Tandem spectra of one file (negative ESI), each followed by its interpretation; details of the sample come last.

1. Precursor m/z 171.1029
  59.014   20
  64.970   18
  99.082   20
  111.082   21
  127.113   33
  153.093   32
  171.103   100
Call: The ion is C9H15O3-. (p = 1.00). RT = 1.1 min Collision energy 77.
Peaks: m/z 59.014 C2H3O2- | m/z 99.082 C6H11O- (loss of C3H4O2) | m/z 111.082 C7H11O- (loss of C2H4O2) | m/z 127.113 C8H15O- (loss of CO2) | m/z 171.103 C9H15O3- (precursor)

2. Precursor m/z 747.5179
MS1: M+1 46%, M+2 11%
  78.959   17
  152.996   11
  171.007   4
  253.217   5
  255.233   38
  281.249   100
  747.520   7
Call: phosphatidylglycerol (or its isomer BMP); PG 16:0_18:1; C40H77O10P; [M-H]-. RT = 1.1 min Collision energy 77.
Peaks: m/z 78.959 O3P- | m/z 152.996 C3H6O5P- | m/z 253.217 C16H29O2- | m/z 255.233 C16H31O2- | m/z 281.249 C18H33O2- | m/z 747.520 C40H76O10P- (precursor)

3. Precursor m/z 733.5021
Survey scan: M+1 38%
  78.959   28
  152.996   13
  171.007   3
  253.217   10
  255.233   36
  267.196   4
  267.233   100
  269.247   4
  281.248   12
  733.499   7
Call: Fragments are those of a phosphatidylglycerol (or its isomer BMP). Mass fits PG 16:0_17:1, C39H75O10P, as [M-H]-. Chain lengths come from the fragments; sn-positions and double-bond positions are open. RT = 1.1 min Collision energy 77.
Peaks: m/z 78.959 O3P- | m/z 152.996 C3H6O5P- | m/z 253.217 C16H29O2- | m/z 255.233 C16H31O2- | m/z 267.196 C16H27O3- | m/z 267.233 C17H31O2- | m/z 281.248 C18H33O2- | m/z 733.499 C39H74O10P- (precursor)

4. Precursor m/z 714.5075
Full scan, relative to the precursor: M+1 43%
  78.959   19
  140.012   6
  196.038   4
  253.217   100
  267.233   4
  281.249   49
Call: PE 16:1_18:1, C39H74NO8P, [M-H]-; phosphatidylethanolamine by its class-specific fragments. Chain lengths come from the fragments; sn-positions and double-bond positions are open. RT = 1.1 min Collision energy 77.
Peaks: m/z 78.959 O3P- | m/z 140.012 C2H7NO4P- | m/z 253.217 C16H29O2- | m/z 281.249 C18H33O2-

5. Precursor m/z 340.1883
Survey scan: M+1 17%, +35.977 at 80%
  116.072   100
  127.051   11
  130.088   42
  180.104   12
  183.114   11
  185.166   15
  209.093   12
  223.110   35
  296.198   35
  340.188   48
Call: The ion is C16H26N3O5-. (p = 0.99). RT = 1.1 min Collision energy 77.
Peaks: m/z 116.072 C5H10NO2- | m/z 127.051 C5H7N2O2- | m/z 130.088 C6H12NO2- | m/z 180.104 C10H14NO2- | m/z 183.114 C9H15N2O2- | m/z 185.166 C10H21N2O- | m/z 209.093 C10H13N2O3- | m/z 223.110 C11H15N2O3- | m/z 296.198 C15H26N3O3- (loss of CO2) | m/z 340.188 C16H26N3O5- (precursor)

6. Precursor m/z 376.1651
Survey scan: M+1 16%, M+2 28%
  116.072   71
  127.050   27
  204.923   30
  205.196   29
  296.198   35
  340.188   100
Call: Ion C16H27ClN3O5-, likely [M+Cl]- of C16H27N3O5; structure open. This ion alone may not settle the call. (p = 0.90). RT = 1.1 min Collision energy 77.
Peaks: m/z 116.072 C5H10NO2- | m/z 205.196 C15H25- | m/z 296.198 C15H26N3O3- (loss of CHClO2) | m/z 340.188 C16H26N3O5- (loss of HCl)

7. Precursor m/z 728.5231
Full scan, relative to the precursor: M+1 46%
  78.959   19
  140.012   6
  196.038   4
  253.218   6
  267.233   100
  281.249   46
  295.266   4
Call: Level 3: PE 17:1_18:1 | C40H76NO8P | [M-H]-. Chain lengths come from the fragments; sn-positions and double-bond positions are open. RT = 1.1 min Collision energy 77.
Peaks: m/z 78.959 O3P- | m/z 140.012 C2H7NO4P- | m/z 253.218 C16H29O2- | m/z 267.233 C17H31O2- | m/z 281.249 C18H33O2-

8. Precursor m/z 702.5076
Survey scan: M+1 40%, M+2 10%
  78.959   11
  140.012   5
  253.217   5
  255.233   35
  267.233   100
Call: PE 16:0_17:1, C38H74NO8P, [M-H]-; phosphatidylethanolamine by its class-specific fragments. RT = 1.1 min Collision energy 77.
Peaks: m/z 78.959 O3P- | m/z 140.012 C2H7NO4P- | m/z 253.217 C16H29O2- | m/z 255.233 C16H31O2- | m/z 267.233 C17H31O2-

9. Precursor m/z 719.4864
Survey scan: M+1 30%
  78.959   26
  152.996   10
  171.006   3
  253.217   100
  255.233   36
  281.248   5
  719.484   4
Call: [M-H]- of PG 16:0_16:1, C38H73O10P (rule-based lipid annotation). RT = 1.1 min Collision energy 77.
Peaks: m/z 78.959 O3P- | m/z 152.996 C3H6O5P- | m/z 253.217 C16H29O2- | m/z 255.233 C16H31O2- | m/z 719.484 C38H72O10P- (precursor)

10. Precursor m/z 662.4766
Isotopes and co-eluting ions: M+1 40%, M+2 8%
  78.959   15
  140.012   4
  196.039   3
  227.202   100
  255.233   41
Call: Lipid: PE 14:0_16:0 (C35H70NO8P, [M-H]-). RT = 1.1 min Collision energy 77.
Peaks: m/z 78.959 O3P- | m/z 140.012 C2H7NO4P- | m/z 227.202 C14H27O2- | m/z 255.233 C16H31O2-

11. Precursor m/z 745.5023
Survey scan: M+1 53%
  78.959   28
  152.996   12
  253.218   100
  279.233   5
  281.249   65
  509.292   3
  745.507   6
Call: PG 16:1_18:1, C40H75O10P, [M-H]-; phosphatidylglycerol (or its isomer BMP) by its class-specific fragments. RT = 1.1 min Collision energy 77.
Peaks: m/z 78.959 O3P- | m/z 152.996 C3H6O5P- | m/z 253.218 C16H29O2- | m/z 279.233 C18H31O2- | m/z 281.249 C18H33O2- | m/z 745.507 C40H74O10P- (precursor)

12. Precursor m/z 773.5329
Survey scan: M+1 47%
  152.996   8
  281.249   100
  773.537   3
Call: Head-group and chain ions give phosphatidylglycerol (or its isomer BMP): PG 18:1_18:1, C42H79O10P, [M-H]-. Chain lengths come from the fragments; sn-positions and double-bond positions are open. RT = 1.1 min Collision energy 77.
Peaks: m/z 152.996 C3H6O5P- | m/z 281.249 C18H33O2- | m/z 773.537 C42H78O10P- (precursor)

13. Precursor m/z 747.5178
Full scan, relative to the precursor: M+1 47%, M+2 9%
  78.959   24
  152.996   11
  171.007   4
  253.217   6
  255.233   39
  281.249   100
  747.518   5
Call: PG 16:0_18:1, C40H77O10P, [M-H]-; phosphatidylglycerol (or its isomer BMP) by its class-specific fragments. RT = 1.1 min Collision energy 77.
Peaks: m/z 78.959 O3P- | m/z 152.996 C3H6O5P- | m/z 253.217 C16H29O2- | m/z 255.233 C16H31O2- | m/z 281.249 C18H33O2- | m/z 747.518 C40H76O10P- (precursor)

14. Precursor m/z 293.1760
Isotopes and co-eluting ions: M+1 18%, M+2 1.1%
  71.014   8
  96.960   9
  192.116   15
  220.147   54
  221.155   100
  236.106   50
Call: Not annotated. RT = 1.1 min Collision energy 77.

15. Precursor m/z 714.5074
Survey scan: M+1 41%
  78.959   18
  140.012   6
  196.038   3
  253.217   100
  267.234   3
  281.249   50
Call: PE 16:1_18:1, C39H74NO8P, [M-H]-; phosphatidylethanolamine by its class-specific fragments. RT = 1.2 min Collision energy 77.
Peaks: m/z 78.959 O3P- | m/z 140.012 C2H7NO4P- | m/z 253.217 C16H29O2- | m/z 281.249 C18H33O2-

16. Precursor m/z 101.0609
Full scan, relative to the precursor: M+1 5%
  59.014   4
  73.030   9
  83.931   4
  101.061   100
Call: The ion is C5H9O2-. (p = 1.00). RT = 1.2 min Collision energy 77.
Peaks: m/z 59.014 C2H3O2- (loss of C3H6) | m/z 73.030 C3H5O2- (loss of C2H4) | m/z 101.061 C5H9O2- (precursor)

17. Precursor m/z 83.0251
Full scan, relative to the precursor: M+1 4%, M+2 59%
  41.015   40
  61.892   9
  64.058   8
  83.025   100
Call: The ion is C3H3N2O-. (p = 1.00). RT = 1.2 min Collision energy 77.
Chance of each structure for C3H4N2O [M-H]-: 1,3-Dihydroimidazol-2-one, O=c1[nH]cc[nH]1, p=0.28 | Cyanoacetamide, N#CCC(N)=O, p=0.04 | 4H-1,3-oxazol-5-imine, N=C1CN=CO1, p=0.04 | none of these, p=0.64

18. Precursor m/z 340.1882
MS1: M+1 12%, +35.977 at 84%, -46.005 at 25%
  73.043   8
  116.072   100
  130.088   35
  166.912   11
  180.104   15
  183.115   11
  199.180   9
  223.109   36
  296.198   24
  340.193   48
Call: The ion is C16H26N3O5-. (p = 0.99). RT = 1.2 min Collision energy 77.
Peaks: m/z 116.072 C5H10NO2- | m/z 130.088 C6H12NO2- | m/z 183.115 C9H15N2O2- | m/z 223.109 C11H15N2O3- | m/z 296.198 C15H26N3O3- (loss of CO2)

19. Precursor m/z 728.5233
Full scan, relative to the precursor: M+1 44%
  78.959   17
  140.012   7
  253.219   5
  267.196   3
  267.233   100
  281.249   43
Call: Lipid: PE 17:1_18:1 (C40H76NO8P, [M-H]-). Chain lengths come from the fragments; sn-positions and double-bond positions are open. RT = 1.2 min Collision energy 77.
Peaks: m/z 78.959 O3P- | m/z 140.012 C2H7NO4P- | m/z 267.233 C17H31O2- | m/z 281.249 C18H33O2-

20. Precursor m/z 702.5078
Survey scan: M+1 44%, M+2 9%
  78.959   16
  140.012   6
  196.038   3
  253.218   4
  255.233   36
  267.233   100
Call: phosphatidylethanolamine; PE 16:0_17:1; C38H74NO8P; [M-H]-. RT = 1.2 min Collision energy 77.
Peaks: m/z 78.959 O3P- | m/z 140.012 C2H7NO4P- | m/z 255.233 C16H31O2- | m/z 267.233 C17H31O2-

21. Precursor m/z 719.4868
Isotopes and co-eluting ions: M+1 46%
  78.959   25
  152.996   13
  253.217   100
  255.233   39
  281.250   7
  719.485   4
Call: Head-group and chain ions give phosphatidylglycerol (or its isomer BMP): PG 16:0_16:1, C38H73O10P, [M-H]-. Chain lengths come from the fragments; sn-positions and double-bond positions are open. RT = 1.2 min Collision energy 77.
Peaks: m/z 78.959 O3P- | m/z 152.996 C3H6O5P- | m/z 253.217 C16H29O2- | m/z 255.233 C16H31O2- | m/z 719.485 C38H72O10P- (precursor)

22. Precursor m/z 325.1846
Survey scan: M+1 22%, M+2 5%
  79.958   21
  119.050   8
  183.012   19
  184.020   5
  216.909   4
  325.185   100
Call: Ion C18H29O3S-, likely [M-H]- of C18H30O3S; structure open. Likely class: Benzene and substituted derivatives. (p = 0.99). RT = 1.2 min Collision energy 77.
Chance of each structure for C18H30O3S [M-H]-: 4-dodecan-3-ylbenzenesulfonic acid, CCCCCCCCCC(CC)c1ccc(S(=O)(=O)O)cc1, p=0.14 | 2-dodecan-3-ylbenzenesulfonic acid, CCCCCCCCCC(CC)c1ccccc1S(=O)(=O)O, p=0.05 | 4-dodecan-2-ylbenzenesulfonic acid, CCCCCCCCCCC(C)c1ccc(S(=O)(=O)O)cc1, p=0.05 | none of these, p=0.76
Peaks: m/z 119.050 C8H7O- | m/z 183.012 C8H7O3S- | m/z 184.020 C8H8O3S-• | m/z 325.185 C18H29O3S- (precursor)

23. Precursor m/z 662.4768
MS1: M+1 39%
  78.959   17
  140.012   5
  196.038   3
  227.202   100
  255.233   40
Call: Fragments are those of a phosphatidylethanolamine. Mass fits PE 14:0_16:0, C35H70NO8P, as [M-H]-. RT = 1.2 min Collision energy 77.
Peaks: m/z 78.959 O3P- | m/z 140.012 C2H7NO4P- | m/z 227.202 C14H27O2- | m/z 255.233 C16H31O2-

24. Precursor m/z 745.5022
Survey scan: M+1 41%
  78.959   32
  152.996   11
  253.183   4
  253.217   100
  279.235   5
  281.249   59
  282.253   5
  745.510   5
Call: Lipid: PG 16:1_18:1 (C40H75O10P, [M-H]-). RT = 1.2 min Collision energy 77.
Peaks: m/z 78.959 O3P- | m/z 152.996 C3H6O5P- | m/z 253.217 C16H29O2- | m/z 281.249 C18H33O2- | m/z 745.510 C40H74O10P- (precursor)

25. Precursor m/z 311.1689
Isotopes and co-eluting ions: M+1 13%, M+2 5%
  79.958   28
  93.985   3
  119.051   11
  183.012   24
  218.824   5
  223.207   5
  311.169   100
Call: Ion C17H27O3S-, likely [M-H]- of C17H28O3S; structure open. Likely class: Benzene and substituted derivatives. (p = 0.96). RT = 1.2 min Collision energy 77.
Chance of each structure for C17H28O3S [M-H]-: 4-undecan-3-ylbenzenesulfonic acid, CCCCCCCCC(CC)c1ccc(S(=O)(=O)O)cc1, p=0.08 | 4-undecan-2-ylbenzenesulfonic acid, CCCCCCCCCC(C)c1ccc(S(=O)(=O)O)cc1, p=0.08 | none of these, p=0.84
Peaks: m/z 119.051 C8H7O- | m/z 183.012 C8H7O3S- | m/z 223.207 C15H27O- (loss of C2O2S) | m/z 311.169 C17H27O3S- (precursor)

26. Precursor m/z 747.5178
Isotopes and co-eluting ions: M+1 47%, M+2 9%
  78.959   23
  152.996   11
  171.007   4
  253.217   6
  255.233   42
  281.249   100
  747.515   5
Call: Level 3: PG 16:0_18:1 | C40H77O10P | [M-H]-. Chain lengths come from the fragments; sn-positions and double-bond positions are open. RT = 1.2 min Collision energy 77.
Peaks: m/z 78.959 O3P- | m/z 152.996 C3H6O5P- | m/z 171.007 C3H8O6P- | m/z 253.217 C16H29O2- | m/z 255.233 C16H31O2- | m/z 281.249 C18H33O2- | m/z 747.515 C40H76O10P- (precursor)

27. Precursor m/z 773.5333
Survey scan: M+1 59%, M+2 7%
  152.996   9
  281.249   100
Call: [M-H]- of PG 18:1_18:1, C42H79O10P (rule-based lipid annotation). RT = 1.2 min Collision energy 77.
Peaks: m/z 152.996 C3H6O5P- | m/z 281.249 C18H33O2-

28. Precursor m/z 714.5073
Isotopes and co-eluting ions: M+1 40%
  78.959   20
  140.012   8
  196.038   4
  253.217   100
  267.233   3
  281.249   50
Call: PE 16:1_18:1, C39H74NO8P, [M-H]-; phosphatidylethanolamine by its class-specific fragments. RT = 1.2 min Collision energy 77.
Peaks: m/z 78.959 O3P- | m/z 140.012 C2H7NO4P- | m/z 253.217 C16H29O2- | m/z 281.249 C18H33O2-

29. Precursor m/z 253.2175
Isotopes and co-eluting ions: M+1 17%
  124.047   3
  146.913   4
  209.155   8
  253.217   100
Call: The ion is C16H29O2-. Possibly formed in the source. (p = 1.00). RT = 1.2 min Collision energy 77.
Peaks: m/z 209.155 C13H21O2- (loss of C3H8) | m/z 253.217 C16H29O2- (precursor)

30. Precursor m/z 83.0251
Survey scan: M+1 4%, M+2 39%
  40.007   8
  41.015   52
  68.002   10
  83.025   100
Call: Ion C3H3N2O-, likely [M-H]- of C3H4N2O; structure open. (p = 0.99). RT = 1.2 min Collision energy 77.
Chance of each structure for C3H4N2O [M-H]-: N-cyanoacetamide, CC(=O)NC#N, p=0.43 | none of these, p=0.57
Peaks: m/z 68.002 C2N2O-• | m/z 83.025 C3H3N2O- (precursor)

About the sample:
MS platform: Thermo Orbitrap Exploris 240
Sample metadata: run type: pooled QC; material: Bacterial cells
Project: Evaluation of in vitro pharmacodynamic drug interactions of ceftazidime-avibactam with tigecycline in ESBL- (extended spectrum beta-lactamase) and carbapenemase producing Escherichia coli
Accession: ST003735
